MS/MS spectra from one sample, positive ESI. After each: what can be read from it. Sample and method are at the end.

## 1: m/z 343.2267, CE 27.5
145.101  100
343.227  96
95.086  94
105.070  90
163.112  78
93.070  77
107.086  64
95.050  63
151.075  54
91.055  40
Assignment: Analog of Tibolone (C#CC1(O)CCC2C3C(C)CC4=C(CCC(=O)C4)C3CCC21C); mass difference +30.0106, +CH2O. Formula C22H30O3, [M+H]+. Treat the relationship as a lead only.
Peak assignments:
- 91.055 C7H7+
- 93.070 C7H9+
- 95.050 C6H7O+
- 95.086 C7H11+
- 105.070 C8H9+
- 107.086 C8H11+
- 145.101 C11H13+
- 151.075 C9H11O2+
- 163.112 C11H15O+
- 343.227 precursor

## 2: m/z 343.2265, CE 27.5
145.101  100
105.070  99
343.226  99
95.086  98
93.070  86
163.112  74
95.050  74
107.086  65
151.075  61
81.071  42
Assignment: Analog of Tibolone (C#CC1(O)CCC2C3C(C)CC4=C(CCC(=O)C4)C3CCC21C); mass difference +30.0106, +CH2O. Ion C22H31O3+, neutral C22H30O3. The formula is firmer than the structure.
Peak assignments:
- 81.071 C6H9+
- 93.070 C7H9+
- 95.050 C6H7O+
- 95.086 C7H11+
- 105.070 C8H9+
- 107.086 C8H11+
- 145.101 C11H13+
- 151.075 C9H11O2+
- 163.112 C11H15O+
- 343.226 precursor

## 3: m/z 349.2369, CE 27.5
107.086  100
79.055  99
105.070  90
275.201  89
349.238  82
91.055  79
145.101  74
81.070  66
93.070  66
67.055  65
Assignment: Composition C21H33O4+; not identified further. (p = 1.00).
Peak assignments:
- 67.055 C5H7+
- 79.055 C6H7+
- 81.070 C6H9+
- 91.055 C7H7+
- 93.070 C7H9+
- 105.070 C8H9+
- 107.086 C8H11+
- 145.101 C11H13+
- 275.201 C18H27O2+
- 349.238 precursor
Structure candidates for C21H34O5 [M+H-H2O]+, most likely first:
- CCC=CCC1C(=O)C=CC1CCCCCCCC(=O)OCC(O)CO: 38%
- other: 62%

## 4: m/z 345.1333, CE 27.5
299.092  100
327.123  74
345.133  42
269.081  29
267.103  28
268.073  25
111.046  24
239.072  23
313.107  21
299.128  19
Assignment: Ion C19H21O6+, likely [M+H]+ of C19H20O6; structure open. Likely class: 2-arylbenzofuran flavonoids. (p = 0.99).
Peak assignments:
- 267.103 C17H15O3+
- 268.073 C16H12O4+•
- 269.081 C16H13O4+
- 299.092 C17H15O5+
- 299.128 C18H19O4+
- 313.107 C18H17O5+
- 327.123 C19H19O5+
- 345.133 precursor

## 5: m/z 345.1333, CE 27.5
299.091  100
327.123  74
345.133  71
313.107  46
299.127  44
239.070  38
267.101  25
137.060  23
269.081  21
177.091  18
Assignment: Ion C19H21O6+, likely [M+H]+ of C19H20O6; structure open. Likely class: 2-arylbenzofuran flavonoids. (p = 0.99).
Peak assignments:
- 137.060 C8H9O2+
- 177.091 C11H13O2+
- 239.070 C15H11O3+
- 267.101 C17H15O3+
- 269.081 C16H13O4+
- 299.091 C17H15O5+
- 313.107 C18H17O5+
- 327.123 C19H19O5+
- 345.133 precursor
Structure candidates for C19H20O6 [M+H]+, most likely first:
- COc1cc(-c2oc3c(O)cc(CCCO)c(C)c3c2O)ccc1O: 8%
- COc1cc(-c2cc3cc(CCCO)cc(OC)c3o2)cc(O)c1O (in silico): 5%
- other: 87%

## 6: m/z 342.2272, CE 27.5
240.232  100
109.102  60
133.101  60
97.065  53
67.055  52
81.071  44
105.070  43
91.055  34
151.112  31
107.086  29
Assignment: Composition C18H32NO5+; not identified further. (p = 0.99).
Peak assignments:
- 67.055 C5H7+
- 81.071 C6H9+
- 91.055 C7H7+
- 97.065 C6H9O+
- 105.070 C8H9+
- 107.086 C8H11+
- 109.102 C8H13+
- 133.101 C10H13+
- 151.112 C10H15O+
- 240.232 C15H30NO+

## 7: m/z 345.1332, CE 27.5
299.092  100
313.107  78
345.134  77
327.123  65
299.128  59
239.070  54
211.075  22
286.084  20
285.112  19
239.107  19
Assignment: Ion C19H21O6+, likely [M+H]+ of C19H20O6; structure open. Likely class: 2-arylbenzofuran flavonoids. (p = 1.00).
Peak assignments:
- 211.075 C14H11O2+
- 239.070 C15H11O3+
- 239.107 C16H15O2+
- 285.112 C17H17O4+
- 286.084 C16H14O5+•
- 299.092 C17H15O5+
- 299.128 C18H19O4+
- 313.107 C18H17O5+
- 327.123 C19H19O5+
- 345.134 precursor
Structure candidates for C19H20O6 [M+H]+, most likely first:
- COc1cc(-c2oc3c(O)cc(CCCO)c(C)c3c2O)ccc1O: 8%
- COc1cc(-c2cc3cc(CCCO)cc(OC)c3o2)cc(O)c1O (in silico): 5%
- other: 87%

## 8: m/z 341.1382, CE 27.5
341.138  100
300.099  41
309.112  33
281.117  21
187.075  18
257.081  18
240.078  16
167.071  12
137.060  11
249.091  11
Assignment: Composition C20H21O5+; not identified further. (p = 1.00).
Peak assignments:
- 137.060 C8H9O2+
- 167.071 C9H11O3+
- 187.075 C12H11O2+
- 240.078 C15H12O3+•
- 249.091 C17H13O2+
- 257.081 C15H13O4+
- 281.117 C18H17O3+
- 300.099 C17H16O5+•
- 309.112 C19H17O4+
- 341.138 precursor

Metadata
Study organism: Lonicera japonica
MS platform: Q Exactive
Project: Reference metabolome of Lonicera japonica, several tissues, redundant spectra removed
